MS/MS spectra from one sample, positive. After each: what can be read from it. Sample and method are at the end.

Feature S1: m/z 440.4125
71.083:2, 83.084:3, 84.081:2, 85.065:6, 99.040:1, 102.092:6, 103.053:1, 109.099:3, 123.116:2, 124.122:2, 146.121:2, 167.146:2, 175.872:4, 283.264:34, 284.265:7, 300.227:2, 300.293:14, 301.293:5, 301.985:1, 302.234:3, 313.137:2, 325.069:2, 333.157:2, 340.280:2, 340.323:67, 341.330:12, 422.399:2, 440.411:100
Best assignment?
Likely formula C27H53NO3 ([M+H]+, ion C27H54NO3+). Confidence 0.91. Elutes at 244 s.
Chance of each structure for C27H53NO3 [M+H]+: 0.20 CCCCCCCCCCCCCCCC(=O)OCCN1C(C)(C)CC(O)CC1(C)C (in silico) | 0.80 none of these

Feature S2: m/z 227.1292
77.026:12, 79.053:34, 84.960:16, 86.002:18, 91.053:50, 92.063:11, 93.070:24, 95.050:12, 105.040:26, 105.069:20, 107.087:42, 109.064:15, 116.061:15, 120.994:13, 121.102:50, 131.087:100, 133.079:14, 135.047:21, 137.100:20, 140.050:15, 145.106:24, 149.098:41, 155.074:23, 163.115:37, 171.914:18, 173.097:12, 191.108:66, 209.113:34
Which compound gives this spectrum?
The ion is C12H19O4+. Confidence 0.93. Elutes at 126 s.
Chance of each structure for C12H18O4 [M+H]+: 0.37 12-hydroxyjasmonic acid, O=C(O)CC1CCC(=O)C1CC=CCCO | 0.07 4'-hydroxyjasmonic acid, CC(O)C=CCC1C(=O)CCC1CC(=O)O | 0.56 none of these

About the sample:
Acquired on: Maxis II HD Bruker q-TOF
Run type: standard
Title: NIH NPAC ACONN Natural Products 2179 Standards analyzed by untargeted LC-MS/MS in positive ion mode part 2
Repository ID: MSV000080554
